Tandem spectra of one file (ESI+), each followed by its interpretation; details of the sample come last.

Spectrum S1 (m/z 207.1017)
strong (>30%): 67.055 [C5H7+] 153.055 [C8H9O3+ loss of C4H6] 207.102 [C12H15O3+ precursor]
medium (5-30%): 69.034 [C4H5O+] 81.071 [C6H9+] 109.065 [C7H9O+ loss of C5H6O2] 125.024 [C6H5O3+ loss of C6H10] 137.060 [C8H9O2+ loss of C4H6O] 141.055 [C7H9O3+ loss of C5H6]
weak (<5%): 105.070 [C8H9+] 139.039 [C7H7O3+ loss of C5H8] 161.060 [C10H9O2+ loss of C2H6O] 192.094
Interpretation: Ion formula C12H15O3+; adduct and structure open. Confidence 1.00. CE 27.5.

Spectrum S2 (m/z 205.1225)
strong (>30%): 93.070 [C7H9+] 121.065 [C8H9O+ loss of C5H8O]
medium (5-30%): 91.055 [C7H7+] 95.050 [C6H7O+] 149.023 205.122 [C13H17O2+ precursor]
Interpretation: Ion formula C13H17O2+; adduct and structure open. Confidence 1.00. CE 27.5.

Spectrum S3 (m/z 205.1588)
strong (>30%): 67.055 [C5H7+] 79.055 [C6H7+] 81.071 [C6H9+] 93.070 [C7H9+] 95.086 [C7H11+] 107.086 [C8H11+ loss of C6H10O] 109.102 [C8H13+ loss of C6H8O] 113.964 121.101 [C9H13+ loss of C5H8O] 135.117 [C10H15+ loss of C4H6O] 149.023 149.133 [C11H17+ loss of C3H4O] 187.148 [C14H19+ loss of H2O] 205.159 [C14H21O+ precursor]
Interpretation: Ion formula C14H21O+; adduct and structure open. Confidence 1.00. CE 27.5.
Structure candidates for C14H20O [M+H]+, most likely first: tetradeca-2,4,6,8-tetraenal, CCCCCC=CC=CC=CC=CC=O 0.08 | not listed 0.92

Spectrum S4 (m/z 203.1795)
strong (>30%): 81.071 [C6H9+] 95.086 [C7H11+] 105.070 [C8H9+ loss of C7H14] 109.102 [C8H13+ loss of C7H10] 119.086 [C9H11+ loss of C6H12] 133.101 [C10H13+ loss of C5H10] 147.117 [C11H15+ loss of C4H8] 203.180 [C15H23+ precursor]
medium (5-30%): 67.055 [C5H7+] 69.071 [C5H9+] 93.071 [C7H9+] 107.086 [C8H11+ loss of C7H12] 121.101 [C9H13+ loss of C6H10] 161.133 [C12H17+ loss of C3H6]
Interpretation: Ion formula C15H23+; adduct and structure open. Confidence 1.00. CE 27.5.

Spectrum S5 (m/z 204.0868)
strong (>30%): 84.045 [C4H6NO+] 126.055 [C6H8NO2+ loss of C2H6O3] 138.055 [C7H8NO2+ loss of CH6O3]
medium (5-30%): 60.045 [C2H6NO+] 61.029 [C2H5O2+] 96.045 [C5H6NO+] 97.029 [C5H5O2+] 98.061 [C5H8NO+] 144.066 [C6H10NO3+ loss of C2H4O2] 168.066 [C8H10NO3+ loss of 2 H2O] 204.089 [C8H14NO5+ precursor]
weak (<5%): 109.029 [C6H5O2+ loss of C2H9NO3]
Interpretation: C8H15NO6, seen as [M+H-H2O]+. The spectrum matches N-acetylglucosamine, CC(O)=NC1C(O)OC(CO)C(O)C1O (MSI level 2). The spectrum does not separate it from N-Acetyl-D-Mannosamine (CC(=O)NC(C=O)C(O)C(O)C(O)CO). Belongs to Organic oxygen compounds > Organooxygen compounds. CE 27.5.

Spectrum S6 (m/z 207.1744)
strong (>30%): 81.071 [C6H9+] 93.071 [C7H9+] 95.086 [C7H11+] 107.086 [C8H11+] 119.086 [C9H11+ loss of C5H12O] 133.101 [C10H13+ loss of C4H10O] 135.117 [C10H15+ loss of C4H8O] 139.039 147.117 [C11H15+ loss of C3H8O] 189.164 [C14H21+ loss of H2O] 207.174 [C14H23O+ precursor]
medium (5-30%): 79.055 [C6H7+] 105.070 [C8H9+] 111.008
Interpretation: Ion formula C14H23O+; adduct and structure open. Confidence 1.00. CE 27.5.

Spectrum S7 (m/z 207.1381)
strong (>30%): 105.070 [C8H9+] 119.086 [C9H11+ loss of C4H8O2] 163.112 [C11H15O+ loss of C2H4O] 177.127 [C12H17O+ loss of CH2O] 207.138 [C13H19O2+ precursor]
medium (5-30%): 83.050 [C5H7O+] 91.055 [C7H7+] 93.070 [C7H9+] 119.049 [C8H7O+ loss of C5H12O] 145.101 [C11H13+ loss of C2H6O2] 147.117 [C11H15+ loss of C2H4O2] 159.117 [C12H15+ loss of CH4O2] 161.096 [C11H13O+ loss of C2H6O] 189.127 [C13H17O+ loss of H2O]
Interpretation: Ion formula C13H19O2+; adduct and structure open. Confidence 1.00. CE 27.5.

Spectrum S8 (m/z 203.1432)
strong (>30%): 91.055 [C7H7+] 95.086 [C7H11+] 105.070 [C8H9+ loss of C6H10O] 119.086 [C9H11+ loss of C5H8O] 133.101 [C10H13+ loss of C4H6O] 147.117 [C11H15+ loss of C3H4O] 185.133 [C14H17+ loss of H2O] 203.143 [C14H19O+ precursor]
medium (5-30%): 67.055 [C5H7+] 81.071 [C6H9+] 93.071 [C7H9+] 107.086 [C8H11+ loss of C6H8O] 143.086 [C11H11+ loss of C3H8O] 161.133 [C12H17+ loss of C2H2O]
Interpretation: Ion formula C14H19O+; adduct and structure open. Confidence 1.00. CE 27.5.

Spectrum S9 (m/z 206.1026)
strong (>30%): 206.102 [C8H16NO5+ precursor]
medium (5-30%): 128.071 [C6H10NO2+ loss of C2H6O3] 132.066 [C5H10NO3+ loss of C3H6O2] 188.092 [C8H14NO4+ loss of H2O]
weak (<5%): 56.050 [C3H6N+] 68.050 [C4H6N+] 72.045 [C3H6NO+] 80.050 [C5H6N+] 82.066 [C5H8N+] 102.056 [C4H8NO2+] 110.061 [C6H8NO+ loss of C2H8O4] 122.061 [C7H8NO+ loss of CH8O4] 152.071 [C8H10NO2+ loss of 3 H2O] 170.081 [C8H12NO3+ loss of 2 H2O]
Interpretation: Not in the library, but it fragments like castanospermine (OC1CN2CCC(O)C2C(O)C1O) offset by +15.9949 = +O. That gives C8H15NO5 ([M+H]+). Reads as an extra oxygen (hydroxylated or oxidized form). The formula is firmer than the structure. CE 27.5.

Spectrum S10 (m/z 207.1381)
strong (>30%): 91.055 [C7H7+] 95.086 [C7H11+] 119.049 [C8H7O+ loss of C5H12O] 123.081 [C8H11O+ loss of C5H8O] 147.044 149.024 149.096 [C10H13O+ loss of C3H6O] 164.047 179.070 207.138 [C13H19O2+ precursor]
medium (5-30%): 105.070 [C8H9+] 119.086 [C9H11+ loss of C4H8O2] 151.075 [C9H11O2+ loss of C4H8] 189.127 [C13H17O+ loss of H2O]
Interpretation: Ion formula C13H19O2+; adduct and structure open. Confidence 0.99. CE 27.5.

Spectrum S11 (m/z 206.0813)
strong (>30%): 150.091 [C9H12NO+ loss of C2O2] 178.086 [C10H12NO2+ loss of CO] 206.081 [C11H12NO3+ precursor]
medium (5-30%): 67.055 [C5H7+] 95.050 [C6H7O+] 108.081 [C7H10N+ loss of C4H2O3] 110.061 [C6H8NO+ loss of C5H4O2] 122.097 [C8H12N+ loss of C3O3]
weak (<5%): 79.055 [C6H7+] 96.045 [C5H6NO+]
Interpretation: Ion formula C11H12NO3+; adduct and structure open. Confidence 1.00. CE 27.5.

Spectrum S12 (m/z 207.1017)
strong (>30%): 67.055 [C5H7+] 81.071 [C6H9+] 123.044 [C7H7O2+ loss of C5H8O] 137.060 [C8H9O2+ loss of C4H6O] 139.039 [C7H7O3+ loss of C5H8] 153.055 [C8H9O3+ loss of C4H6] 165.055 [C9H9O3+ loss of C3H6] 207.102 [C12H15O3+ precursor]
medium (5-30%): 68.998 [C3HO2+] 79.055 [C6H7+] 91.055 [C7H7+] 109.065 [C7H9O+ loss of C5H6O2] 111.008 [C5H3O3+ loss of C7H12] 119.050 [C8H7O+ loss of C4H8O2]
Interpretation: Ion formula C12H15O3+; adduct and structure open. Confidence 0.99. CE 27.5.

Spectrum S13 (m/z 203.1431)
strong (>30%): 91.055 [C7H7+] 105.070 [C8H9+ loss of C6H10O] 119.086 [C9H11+ loss of C5H8O] 185.133 [C14H17+ loss of H2O] 203.143 [C14H19O+ precursor]
medium (5-30%): 81.071 [C6H9+] 93.070 [C7H9+] 95.086 [C7H11+] 117.070 [C9H9+ loss of C5H10O] 131.086 [C10H11+ loss of C4H8O] 133.101 [C10H13+ loss of C4H6O] 143.086 [C11H11+ loss of C3H8O] 147.117 [C11H15+ loss of C3H4O] 159.117 [C12H15+ loss of C2H4O]
Interpretation: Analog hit: 3-(2-methylpropyl)-3a,4,5,6-tetrahydro-2-benzofuran-1(3h)-one | CC(C)CC1OC(=O)C2=CCCCC21 | [M+H-H2O]+ | delta +26.0157 | +C2H2. Ion formula C14H19O+. Likely change: C2H2 more (two carbons and a double bond). The link is tentative. CE 27.5.

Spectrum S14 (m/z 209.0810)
strong (>30%): 91.055 [C7H7+] 93.034 [C6H5O+] 106.042 [C7H6O+•] 121.065 [C8H9O+ loss of C3H4O3] 149.060 [C9H9O2+ loss of C2H4O2] 177.055 [C10H9O3+ loss of CH4O]
medium (5-30%): 65.039 [C5H5+] 93.071 [C7H9+] 95.050 [C6H7O+] 103.055 [C8H7+] 125.060 [C7H9O2+ loss of C4H4O2] 153.091 [C9H13O2+ loss of C2O2] 181.086 [C10H13O3+ loss of CO] 209.081 [C11H13O4+ precursor]
Interpretation: Ion formula C11H13O4+; adduct and structure open. Confidence 1.00. CE 27.5.

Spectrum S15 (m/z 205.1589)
strong (>30%): 67.055 [C5H7+] 79.055 [C6H7+] 91.055 [C7H7+] 93.070 [C7H9+] 95.086 [C7H11+] 107.086 [C8H11+ loss of C6H10O] 121.101 [C9H13+ loss of C5H8O] 145.101 [C11H13+ loss of C3H8O] 149.023 187.148 [C14H19+ loss of H2O] 205.159 [C14H21O+ precursor]
medium (5-30%): 81.071 [C6H9+] 105.070 [C8H9+] 131.086 [C10H11+ loss of C4H10O]
Interpretation: Ion formula C14H21O+; adduct and structure open. Confidence 1.00. CE 27.5.
Structure candidates for C14H20O [M+H]+, most likely first: tetradeca-2,4,6,8-tetraenal, CCCCCC=CC=CC=CC=CC=O 0.08 | not listed 0.92

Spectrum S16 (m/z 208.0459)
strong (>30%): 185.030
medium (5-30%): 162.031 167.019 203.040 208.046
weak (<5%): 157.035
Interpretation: No confident match or formula. CE 27.5.

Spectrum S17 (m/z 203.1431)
strong (>30%): 91.055 [C7H7+] 105.070 [C8H9+ loss of C6H10O] 119.086 [C9H11+ loss of C5H8O] 143.086 [C11H11+ loss of C3H8O] 185.133 [C14H17+ loss of H2O] 203.143 [C14H19O+ precursor]
medium (5-30%): 79.055 [C6H7+] 81.071 [C6H9+] 93.070 [C7H9+] 95.086 [C7H11+] 117.070 [C9H9+ loss of C5H10O] 133.101 [C10H13+ loss of C4H6O] 147.117 [C11H15+ loss of C3H4O] 159.117 [C12H15+ loss of C2H4O]
Interpretation: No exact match. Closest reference: 3-(2-methylpropyl)-3a,4,5,6-tetrahydro-2-benzofuran-1(3h)-one, CC(C)CC1OC(=O)C2=CCCCC21 ([M+H-H2O]+ 177.1274), shifted by +26.0157 (+C2H2). That gives C14H19O+. Reads as C2H2 more (two carbons and a double bond). The scaffold is a hypothesis. CE 27.5.

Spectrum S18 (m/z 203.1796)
strong (>30%): 81.071 [C6H9+] 105.070 [C8H9+ loss of C7H14] 119.086 [C9H11+ loss of C6H12] 133.101 [C10H13+ loss of C5H10] 147.117 [C11H15+ loss of C4H8] 203.180 [C15H23+ precursor]
medium (5-30%): 69.071 [C5H9+] 91.055 [C7H7+] 95.086 [C7H11+] 107.086 [C8H11+ loss of C7H12] 109.102 [C8H13+ loss of C7H10] 121.102 [C9H13+ loss of C6H10] 160.125 [C12H16+•] 161.133 [C12H17+ loss of C3H6]
Interpretation: Ion formula C15H23+; adduct and structure open. Confidence 1.00. CE 27.5.

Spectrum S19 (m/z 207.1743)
strong (>30%): 67.055 [C5H7+] 81.071 [C6H9+] 93.070 [C7H9+] 95.086 [C7H11+] 105.070 [C8H9+] 107.086 [C8H11+] 119.086 [C9H11+ loss of C5H12O] 133.101 [C10H13+ loss of C4H10O] 135.117 [C10H15+ loss of C4H8O] 147.117 [C11H15+ loss of C3H8O] 189.164 [C14H21+ loss of H2O] 207.175 [C14H23O+ precursor]
medium (5-30%): 91.055 [C7H7+] 153.055
Interpretation: Ion formula C14H23O+; adduct and structure open. Confidence 1.00. CE 27.5.

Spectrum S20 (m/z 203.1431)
strong (>30%): 91.055 [C7H7+] 105.070 [C8H9+ loss of C6H10O] 119.086 [C9H11+ loss of C5H8O] 185.133 [C14H17+ loss of H2O] 203.143 [C14H19O+ precursor]
medium (5-30%): 81.071 [C6H9+] 93.070 [C7H9+] 117.070 [C9H9+ loss of C5H10O] 129.070 [C10H9+ loss of C4H10O] 131.086 [C10H11+ loss of C4H8O] 133.101 [C10H13+ loss of C4H6O] 143.086 [C11H11+ loss of C3H8O] 159.117 [C12H15+ loss of C2H4O] 175.148 [C13H19+ loss of CO]
Interpretation: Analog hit: Dihydrojasmonic Acid | CCCCCC1C(=O)CCC1CC(=O)O | [M+H-2H2O]+ | delta +26.0157 | +C2H2. Ion formula C14H19O+. Suggests C2H2 more (two carbons and a double bond). Treat the relationship as a lead only. CE 27.5.

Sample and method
Source given for the study: Syzygium hancei
Mass spectrometer: Q Exactive
Dataset: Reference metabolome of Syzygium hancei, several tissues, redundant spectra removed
